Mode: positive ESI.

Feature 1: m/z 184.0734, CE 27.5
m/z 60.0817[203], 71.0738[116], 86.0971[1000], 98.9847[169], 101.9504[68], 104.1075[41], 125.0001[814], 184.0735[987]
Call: Phosphocholine, C5H15NO4P, [M]+, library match (level 2). SMILES C[N+](C)(C)CCOP(=O)(O)O.
Peaks: 60.0817 C3H10N+ protonated trimethylamine; 86.0971 C5H12N+ (loss of H3PO4); 98.9847 H4O4P+ (loss of C5H11N); 104.1075 C5H14NO+ choline; 125.0001 C2H6O4P+ (loss of C3H9N); 184.0735 C5H15NO4P+ (precursor)

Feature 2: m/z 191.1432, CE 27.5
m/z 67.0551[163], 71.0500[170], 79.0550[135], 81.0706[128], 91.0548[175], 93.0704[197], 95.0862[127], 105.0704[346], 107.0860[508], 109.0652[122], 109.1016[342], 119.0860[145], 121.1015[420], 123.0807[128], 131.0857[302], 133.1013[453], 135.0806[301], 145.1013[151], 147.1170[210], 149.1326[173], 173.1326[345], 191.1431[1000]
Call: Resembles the [M+H-2H2O]+ spectrum of 5-hydroxyculmorin (CC1(C)C(O)CCC2(C)C3C(O)CC2(C)C(O)C31, m/z 219.1743); the precursor differs by -C2H4. Ion formula C13H19O+. The link is tentative.
Peaks: 67.0551 C5H7+; 71.0500 C4H7O+; 79.0550 C6H7+; 81.0706 C6H9+; 91.0548 C7H7+; 93.0704 C7H9+ (loss of C6H10O); 95.0862 C7H11+ (loss of C6H8O); 105.0704 C8H9+ (loss of C5H10O); 107.0860 C8H11+ (loss of C5H8O); 109.0652 C7H9O+ (loss of C6H10); 109.1016 C8H13+ (loss of C5H6O); 119.0860 C9H11+ (loss of C4H8O); 121.1015 C9H13+ (loss of C4H6O); 123.0807 C8H11O+ (loss of C5H8); 131.0857 C10H11+ (loss of C3H8O); 133.1013 C10H13+ (loss of C3H6O); 135.0806 C9H11O+ (loss of C4H8); 145.1013 C11H13+ (loss of C2H6O); 147.1170 C11H15+ (loss of C2H4O); 149.1326 C11H17+ (loss of C2H2O); 173.1326 C13H17+ (loss of H2O); 191.1431 C13H19O+ (precursor)

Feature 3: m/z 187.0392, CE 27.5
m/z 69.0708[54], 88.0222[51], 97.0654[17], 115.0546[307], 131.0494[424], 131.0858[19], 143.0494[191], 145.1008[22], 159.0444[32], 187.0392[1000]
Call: Likely formula C11H6O3 ([M+H]+, ion C11H7O3+). Class: Coumarins and derivatives. (p = 0.94).
Structure candidates for C11H6O3 [M+H]+, most likely first: 0.18 pyrano[3,2-b][1]benzofuran-2-one, O=c1ccc2oc3ccccc3c2o1; 0.14 Psoralen, O=c1ccc2cc3ccoc3cc2o1; 0.05 furo[2,3-g]chromen-2-one, O=c1cc2cc3occcc3cc2o1; 0.05 Bakuchicin, O=c1ccc2c(ccc3ccoc32)o1; 0.04 angelicin, O=c1ccc2ccc3occc3c2o1; 0.54 not listed
Peaks: 115.0546 C9H7+ (loss of C2O3); 131.0494 C9H7O+ (loss of C2O2); 143.0494 C10H7O+ (loss of CO2); 159.0444 C10H7O2+ (loss of CO); 187.0392 C11H7O3+ (precursor)

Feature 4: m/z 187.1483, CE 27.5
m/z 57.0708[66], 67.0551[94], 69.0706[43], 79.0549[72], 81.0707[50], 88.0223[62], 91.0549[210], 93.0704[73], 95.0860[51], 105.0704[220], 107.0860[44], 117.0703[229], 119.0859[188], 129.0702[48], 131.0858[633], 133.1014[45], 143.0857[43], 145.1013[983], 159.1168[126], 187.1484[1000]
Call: Composition C14H19+; not identified further. (p = 0.99).
Peaks: 57.0708 C4H9+; 67.0551 C5H7+; 69.0706 C5H9+; 79.0549 C6H7+; 81.0707 C6H9+; 91.0549 C7H7+ (loss of C7H12); 93.0704 C7H9+ (loss of C7H10); 95.0860 C7H11+ (loss of C7H8); 105.0704 C8H9+ (loss of C6H10); 107.0860 C8H11+ (loss of C6H8); 117.0703 C9H9+ (loss of C5H10); 119.0859 C9H11+ (loss of C5H8); 129.0702 C10H9+ (loss of C4H10); 131.0858 C10H11+ (loss of C4H8); 133.1014 C10H13+ (loss of C4H6); 143.0857 C11H11+ (loss of C3H8); 145.1013 C11H13+ (loss of C3H6); 159.1168 C12H15+ (loss of C2H4); 187.1484 C14H19+ (precursor)

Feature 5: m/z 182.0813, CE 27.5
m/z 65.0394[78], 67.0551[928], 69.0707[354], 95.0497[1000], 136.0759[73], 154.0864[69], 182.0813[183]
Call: Composition C9H12NO3+; not identified further. (p = 0.99).
Peaks: 65.0394 C5H5+; 67.0551 C5H7+; 69.0707 C5H9+; 95.0497 C6H7O+ (loss of C3H5NO2); 136.0759 C8H10NO+ (loss of CH2O2); 154.0864 C8H12NO2+ (loss of CO); 182.0813 C9H12NO3+ (precursor)

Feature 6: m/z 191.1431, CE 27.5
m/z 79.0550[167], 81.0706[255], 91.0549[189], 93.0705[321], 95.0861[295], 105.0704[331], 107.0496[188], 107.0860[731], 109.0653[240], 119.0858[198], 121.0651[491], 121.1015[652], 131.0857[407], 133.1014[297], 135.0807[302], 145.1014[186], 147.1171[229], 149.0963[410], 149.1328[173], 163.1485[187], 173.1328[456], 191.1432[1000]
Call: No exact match. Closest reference: Dihydrojasmonic Acid, CCCCCC1C(=O)CCC1CC(=O)O ([M+H-2H2O]+ 177.1274), shifted by +14.0157 (+CH2). That gives C13H19O+. Most simply one more CH2 (methylated form or homolog), position undetermined. Treat the relationship as a lead only.
Peaks: 79.0550 C6H7+; 81.0706 C6H9+; 91.0549 C7H7+; 93.0705 C7H9+ (loss of C6H10O); 95.0861 C7H11+ (loss of C6H8O); 105.0704 C8H9+ (loss of C5H10O); 107.0496 C7H7O+ (loss of C6H12); 107.0860 C8H11+ (loss of C5H8O); 109.0653 C7H9O+ (loss of C6H10); 119.0858 C9H11+ (loss of C4H8O); 121.0651 C8H9O+ (loss of C5H10); 121.1015 C9H13+ (loss of C4H6O); 131.0857 C10H11+ (loss of C3H8O); 133.1014 C10H13+ (loss of C3H6O); 135.0807 C9H11O+ (loss of C4H8); 145.1014 C11H13+ (loss of C2H6O); 147.1171 C11H15+ (loss of C2H4O); 149.0963 C10H13O+ (loss of C3H6); 149.1328 C11H17+ (loss of C2H2O); 163.1485 C12H19+ (loss of CO); 173.1328 C13H17+ (loss of H2O); 191.1432 C13H19O+ (precursor)

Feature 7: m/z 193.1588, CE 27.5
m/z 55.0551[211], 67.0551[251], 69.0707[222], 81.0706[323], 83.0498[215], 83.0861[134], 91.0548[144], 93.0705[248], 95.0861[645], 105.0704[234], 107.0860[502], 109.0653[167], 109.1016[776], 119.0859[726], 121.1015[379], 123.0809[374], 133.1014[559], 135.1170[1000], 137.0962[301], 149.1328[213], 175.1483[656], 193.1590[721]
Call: Composition C13H21O+; not identified further. (p = 1.00).
Structure candidates for C13H20O [M+H]+, most likely first: 0.12 Ionone, CC(=O)C=CC1C(C)=CCCC1(C)C; 0.88 not listed
Peaks: 55.0551 C4H7+; 67.0551 C5H7+; 69.0707 C5H9+; 81.0706 C6H9+; 83.0498 C5H7O+; 83.0861 C6H11+; 91.0548 C7H7+; 93.0705 C7H9+; 95.0861 C7H11+ (loss of C6H10O); 105.0704 C8H9+ (loss of C5H12O); 107.0860 C8H11+ (loss of C5H10O); 109.0653 C7H9O+ (loss of C6H12); 109.1016 C8H13+ (loss of C5H8O); 119.0859 C9H11+ (loss of C4H10O); 121.1015 C9H13+ (loss of C4H8O); 123.0809 C8H11O+ (loss of C5H10); 133.1014 C10H13+ (loss of C3H8O); 135.1170 C10H15+ (loss of C3H6O); 137.0962 C9H13O+ (loss of C4H8); 149.1328 C11H17+ (loss of C2H4O); 175.1483 C13H19+ (loss of H2O); 193.1590 C13H21O+ (precursor)

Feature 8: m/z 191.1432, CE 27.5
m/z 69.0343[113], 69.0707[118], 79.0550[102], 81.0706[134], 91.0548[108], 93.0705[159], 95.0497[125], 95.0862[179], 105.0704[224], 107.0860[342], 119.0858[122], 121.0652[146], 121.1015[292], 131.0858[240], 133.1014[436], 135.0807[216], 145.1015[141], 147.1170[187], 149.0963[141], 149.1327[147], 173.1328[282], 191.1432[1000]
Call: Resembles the [M+H-2H2O]+ spectrum of Dihydrojasmonic Acid (CCCCCC1C(=O)CCC1CC(=O)O, m/z 177.1274); the precursor differs by +CH2. Ion formula C13H19O+. Likely change: one more CH2 (methylated form or homolog). The link is tentative.
Peaks: 69.0343 C4H5O+; 69.0707 C5H9+; 79.0550 C6H7+; 81.0706 C6H9+; 91.0548 C7H7+; 93.0705 C7H9+ (loss of C6H10O); 95.0497 C6H7O+ (loss of C7H12); 95.0862 C7H11+ (loss of C6H8O); 105.0704 C8H9+ (loss of C5H10O); 107.0860 C8H11+ (loss of C5H8O); 119.0858 C9H11+ (loss of C4H8O); 121.0652 C8H9O+ (loss of C5H10); 121.1015 C9H13+ (loss of C4H6O); 131.0858 C10H11+ (loss of C3H8O); 133.1014 C10H13+ (loss of C3H6O); 135.0807 C9H11O+ (loss of C4H8); 145.1015 C11H13+ (loss of C2H6O); 147.1170 C11H15+ (loss of C2H4O); 149.0963 C10H13O+ (loss of C3H6); 149.1327 C11H17+ (loss of C2H2O); 173.1328 C13H17+ (loss of H2O); 191.1432 C13H19O+ (precursor)

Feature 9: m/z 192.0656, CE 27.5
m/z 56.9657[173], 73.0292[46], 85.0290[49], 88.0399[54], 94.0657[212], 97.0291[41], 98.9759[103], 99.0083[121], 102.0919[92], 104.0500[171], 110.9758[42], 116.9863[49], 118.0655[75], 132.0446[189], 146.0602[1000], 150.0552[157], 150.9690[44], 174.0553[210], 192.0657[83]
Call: Likely formula C10H9NO3 ([M+H]+, ion C10H10NO3+). (p = 0.92).
Peaks: 73.0292 C3H5O2+; 85.0290 C4H5O2+; 88.0399 C3H6NO2+; 94.0657 C6H8N+ (loss of C4H2O3); 97.0291 C5H5O2+ (loss of C5H5NO); 99.0083 C4H3O3+ (loss of C6H7N); 104.0500 C7H6N+ (loss of C3H4O3); 118.0655 C8H8N+ (loss of C2H2O3); 132.0446 C8H6NO+ (loss of C2H4O2); 146.0602 C9H8NO+ (loss of CH2O2); 150.0552 C8H8NO2+ (loss of C2H2O); 174.0553 C10H8NO2+ (loss of H2O); 192.0657 C10H10NO3+ (precursor)

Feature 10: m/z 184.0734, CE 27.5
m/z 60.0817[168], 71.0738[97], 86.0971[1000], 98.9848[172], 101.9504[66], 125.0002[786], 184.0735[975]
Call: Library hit: Phosphocholine; C5H15NO4P; [M]+; C[N+](C)(C)CCOP(=O)(O)O.
Peaks: 60.0817 C3H10N+ protonated trimethylamine; 86.0971 C5H12N+ (loss of H3PO4); 98.9848 H4O4P+ (loss of C5H11N); 125.0002 C2H6O4P+ (loss of C3H9N); 184.0735 C5H15NO4P+ (precursor)

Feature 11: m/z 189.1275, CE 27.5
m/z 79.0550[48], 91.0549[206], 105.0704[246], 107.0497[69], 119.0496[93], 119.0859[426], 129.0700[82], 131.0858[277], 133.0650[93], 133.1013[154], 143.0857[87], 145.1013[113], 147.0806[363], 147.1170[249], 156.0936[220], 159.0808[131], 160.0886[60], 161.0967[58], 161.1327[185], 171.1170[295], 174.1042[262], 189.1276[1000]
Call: Composition C13H17O+; not identified further. (p = 1.00).
Structure candidates for C13H18O2 [M+H-H2O]+, most likely first: 0.07 CC(=O)C=C=C1C(C)=CC(O)CC1(C)C; 0.05 C=C1C=CCC(C)(C)C1(O)C=CC(C)=O; 0.88 not listed
Peaks: 79.0550 C6H7+; 91.0549 C7H7+ (loss of C6H10O); 105.0704 C8H9+ (loss of C5H8O); 107.0497 C7H7O+ (loss of C6H10); 119.0496 C8H7O+ (loss of C5H10); 119.0859 C9H11+ (loss of C4H6O); 129.0700 C10H9+ (loss of C3H8O); 131.0858 C10H11+ (loss of C3H6O); 133.0650 C9H9O+ (loss of C4H8); 133.1013 C10H13+ (loss of C3H4O); 143.0857 C11H11+ (loss of C2H6O); 145.1013 C11H13+ (loss of C2H4O); 147.0806 C10H11O+ (loss of C3H6); 147.1170 C11H15+ (loss of C2H2O); 156.0936 C12H12+•; 159.0808 C11H11O+ (loss of C2H6); 160.0886 C11H12O+•; 161.0967 C11H13O+ (loss of C2H4); 161.1327 C12H17+ (loss of CO); 171.1170 C13H15+ (loss of H2O); 174.1042 C12H14O+•; 189.1276 C13H17O+ (precursor)

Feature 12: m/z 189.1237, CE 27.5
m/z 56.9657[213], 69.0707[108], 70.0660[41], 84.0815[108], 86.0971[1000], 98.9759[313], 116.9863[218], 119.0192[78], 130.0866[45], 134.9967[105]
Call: Likely formula C8H16N2O3 ([M+H]+, ion C8H17N2O3+). (p = 0.90).
Peaks: 69.0707 C5H9+; 70.0660 C4H8N+; 84.0815 C5H10N+; 86.0971 C5H12N+; 130.0866 C6H12NO2+ (loss of C2H5NO)

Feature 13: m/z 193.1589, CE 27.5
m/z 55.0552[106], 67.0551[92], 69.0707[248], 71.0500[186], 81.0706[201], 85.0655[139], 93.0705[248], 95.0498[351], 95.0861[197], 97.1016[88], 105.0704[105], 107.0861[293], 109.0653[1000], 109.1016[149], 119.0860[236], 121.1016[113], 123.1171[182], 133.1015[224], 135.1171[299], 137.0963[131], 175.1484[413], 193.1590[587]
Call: Composition C13H21O+; not identified further. (p = 1.00).
Structure candidates for C13H20O [M+H]+, most likely first: 0.39 Ionone, CC(=O)C=CC1C(C)=CCCC1(C)C; 0.10 pseudoionone, CC(=O)C=CC=C(C)CCC=C(C)C; 0.04 7-methyl-4-propan-2-yl-1,3,3a,4,5,7a-hexahydroinden-2-one, CC1=CCC(C(C)C)C2CC(=O)CC12; 0.47 not listed
Peaks: 55.0552 C4H7+; 67.0551 C5H7+; 69.0707 C5H9+; 71.0500 C4H7O+; 81.0706 C6H9+; 85.0655 C5H9O+; 93.0705 C7H9+; 95.0498 C6H7O+ (loss of C7H14); 95.0861 C7H11+ (loss of C6H10O); 97.1016 C7H13+ (loss of C6H8O); 105.0704 C8H9+ (loss of C5H12O); 107.0861 C8H11+ (loss of C5H10O); 109.0653 C7H9O+ (loss of C6H12); 109.1016 C8H13+ (loss of C5H8O); 119.0860 C9H11+ (loss of C4H10O); 121.1016 C9H13+ (loss of C4H8O); 123.1171 C9H15+ (loss of C4H6O); 133.1015 C10H13+ (loss of C3H8O); 135.1171 C10H15+ (loss of C3H6O); 137.0963 C9H13O+ (loss of C4H8); 175.1484 C13H19+ (loss of H2O); 193.1590 C13H21O+ (precursor)

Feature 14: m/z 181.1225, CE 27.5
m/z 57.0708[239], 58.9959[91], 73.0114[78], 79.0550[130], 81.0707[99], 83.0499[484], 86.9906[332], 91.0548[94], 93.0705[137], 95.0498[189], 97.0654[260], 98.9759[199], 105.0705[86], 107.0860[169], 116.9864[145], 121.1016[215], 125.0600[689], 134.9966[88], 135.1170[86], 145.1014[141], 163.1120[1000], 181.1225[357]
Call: Likely formula C11H16O2 ([M+H]+, ion C11H17O2+). (p = 0.94).
Peaks: 57.0708 C4H9+; 79.0550 C6H7+; 81.0707 C6H9+; 83.0499 C5H7O+ (loss of C6H10O); 91.0548 C7H7+ (loss of C4H10O2); 93.0705 C7H9+ (loss of C4H8O2); 95.0498 C6H7O+ (loss of C5H10O); 97.0654 C6H9O+ (loss of C5H8O); 105.0705 C8H9+ (loss of C3H8O2); 107.0860 C8H11+ (loss of C3H6O2); 121.1016 C9H13+ (loss of C2H4O2); 125.0600 C7H9O2+ (loss of C4H8); 135.1170 C10H15+ (loss of CH2O2); 145.1014 C11H13+ (loss of 2 H2O); 163.1120 C11H15O+ (loss of H2O); 181.1225 C11H17O2+ (precursor)

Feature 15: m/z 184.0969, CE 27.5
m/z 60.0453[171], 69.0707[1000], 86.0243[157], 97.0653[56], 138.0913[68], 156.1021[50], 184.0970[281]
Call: Composition C9H14NO3+; not identified further. (p = 0.96).
Peaks: 60.0453 C2H6NO+; 69.0707 C5H9+; 86.0243 C3H4NO2+ (loss of C6H10O); 97.0653 C6H9O+ (loss of C3H5NO2); 138.0913 C8H12NO+ (loss of CH2O2); 156.1021 C8H14NO2+ (loss of CO); 184.0970 C9H14NO3+ (precursor)

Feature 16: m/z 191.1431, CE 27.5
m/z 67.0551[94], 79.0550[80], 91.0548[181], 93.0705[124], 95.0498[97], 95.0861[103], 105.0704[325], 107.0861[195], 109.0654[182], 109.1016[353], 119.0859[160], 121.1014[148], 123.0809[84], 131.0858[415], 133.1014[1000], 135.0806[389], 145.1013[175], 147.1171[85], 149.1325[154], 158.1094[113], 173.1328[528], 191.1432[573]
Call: Composition C13H19O+; not identified further. (p = 1.00).
Peaks: 67.0551 C5H7+; 79.0550 C6H7+; 91.0548 C7H7+; 93.0705 C7H9+ (loss of C6H10O); 95.0498 C6H7O+ (loss of C7H12); 95.0861 C7H11+ (loss of C6H8O); 105.0704 C8H9+ (loss of C5H10O); 107.0861 C8H11+ (loss of C5H8O); 109.0654 C7H9O+ (loss of C6H10); 109.1016 C8H13+ (loss of C5H6O); 119.0859 C9H11+ (loss of C4H8O); 121.1014 C9H13+ (loss of C4H6O); 123.0809 C8H11O+ (loss of C5H8); 131.0858 C10H11+ (loss of C3H8O); 133.1014 C10H13+ (loss of C3H6O); 135.0806 C9H11O+ (loss of C4H8); 145.1013 C11H13+ (loss of C2H6O); 147.1171 C11H15+ (loss of C2H4O); 149.1325 C11H17+ (loss of C2H2O); 158.1094 C12H14+•; 173.1328 C13H17+ (loss of H2O); 191.1432 C13H19O+ (precursor)

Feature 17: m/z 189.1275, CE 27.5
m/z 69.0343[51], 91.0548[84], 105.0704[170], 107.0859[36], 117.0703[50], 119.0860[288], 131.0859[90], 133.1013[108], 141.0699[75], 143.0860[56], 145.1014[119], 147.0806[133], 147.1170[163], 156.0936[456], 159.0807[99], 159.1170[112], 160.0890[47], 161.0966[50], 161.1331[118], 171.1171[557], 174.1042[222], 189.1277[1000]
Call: Composition C13H17O+; not identified further. (p = 1.00).
Peaks: 69.0343 C4H5O+; 91.0548 C7H7+ (loss of C6H10O); 105.0704 C8H9+ (loss of C5H8O); 107.0859 C8H11+ (loss of C5H6O); 117.0703 C9H9+ (loss of C4H8O); 119.0860 C9H11+ (loss of C4H6O); 131.0859 C10H11+ (loss of C3H6O); 133.1013 C10H13+ (loss of C3H4O); 141.0699 C11H9+ (loss of C2H8O); 143.0860 C11H11+ (loss of C2H6O); 145.1014 C11H13+ (loss of C2H4O); 147.0806 C10H11O+ (loss of C3H6); 147.1170 C11H15+ (loss of C2H2O); 156.0936 C12H12+•; 159.0807 C11H11O+ (loss of C2H6); 159.1170 C12H15+ (loss of CH2O); 161.0966 C11H13O+ (loss of C2H4); 161.1331 C12H17+ (loss of CO); 171.1171 C13H15+ (loss of H2O); 174.1042 C12H14O+•; 189.1277 C13H17O+ (precursor)

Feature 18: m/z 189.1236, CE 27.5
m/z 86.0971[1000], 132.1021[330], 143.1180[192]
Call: Likely formula C8H16N2O3 ([M+H]+, ion C8H17N2O3+). (p = 0.98).
Structure candidates for C8H16N2O3 [M+H]+, most likely first: 0.16 Gly-Ile, CCC(C)C(NC(=O)CN)C(=O)O; 0.12 Gly-Leu, CC(C)CC(NC(=O)CN)C(=O)O; 0.72 not listed
Peaks: 86.0971 C5H12N+; 132.1021 C6H14NO2+ (loss of C2H3NO); 143.1180 C7H15N2O+ (loss of CH2O2)

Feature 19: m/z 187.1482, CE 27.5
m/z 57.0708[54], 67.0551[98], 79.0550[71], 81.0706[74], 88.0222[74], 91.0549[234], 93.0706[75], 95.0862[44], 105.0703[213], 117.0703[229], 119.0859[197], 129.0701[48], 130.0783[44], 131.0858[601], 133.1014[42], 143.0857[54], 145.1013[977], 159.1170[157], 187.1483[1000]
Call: Composition C14H19+; not identified further. (p = 1.00).
Peaks: 57.0708 C4H9+; 67.0551 C5H7+; 79.0550 C6H7+; 81.0706 C6H9+; 91.0549 C7H7+ (loss of C7H12); 93.0706 C7H9+ (loss of C7H10); 95.0862 C7H11+ (loss of C7H8); 105.0703 C8H9+ (loss of C6H10); 117.0703 C9H9+ (loss of C5H10); 119.0859 C9H11+ (loss of C5H8); 129.0701 C10H9+ (loss of C4H10); 131.0858 C10H11+ (loss of C4H8); 133.1014 C10H13+ (loss of C4H6); 143.0857 C11H11+ (loss of C3H8); 145.1013 C11H13+ (loss of C3H6); 159.1170 C12H15+ (loss of C2H4); 187.1483 C14H19+ (precursor)

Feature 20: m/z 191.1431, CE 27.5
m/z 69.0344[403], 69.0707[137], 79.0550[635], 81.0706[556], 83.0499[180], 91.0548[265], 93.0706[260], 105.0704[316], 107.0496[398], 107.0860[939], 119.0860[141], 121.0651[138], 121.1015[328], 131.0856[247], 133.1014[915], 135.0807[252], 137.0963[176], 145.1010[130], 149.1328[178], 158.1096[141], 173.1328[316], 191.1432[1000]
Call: Composition C13H19O+; not identified further. (p = 1.00).
Peaks: 69.0344 C4H5O+; 69.0707 C5H9+; 79.0550 C6H7+; 81.0706 C6H9+; 83.0499 C5H7O+; 91.0548 C7H7+; 93.0706 C7H9+ (loss of C6H10O); 105.0704 C8H9+ (loss of C5H10O); 107.0496 C7H7O+ (loss of C6H12); 107.0860 C8H11+ (loss of C5H8O); 119.0860 C9H11+ (loss of C4H8O); 121.0651 C8H9O+ (loss of C5H10); 121.1015 C9H13+ (loss of C4H6O); 131.0856 C10H11+ (loss of C3H8O); 133.1014 C10H13+ (loss of C3H6O); 135.0807 C9H11O+ (loss of C4H8); 137.0963 C9H13O+ (loss of C4H6); 145.1010 C11H13+ (loss of C2H6O); 149.1328 C11H17+ (loss of C2H2O); 158.1096 C12H14+•; 173.1328 C13H17+ (loss of H2O); 191.1432 C13H19O+ (precursor)

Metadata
Organism listed for the study: Allium macrostemon
Mass spectrometer: Q Exactive
Data set: Reference metabolome of Allium macrostemon, several tissues, redundant spectra removed
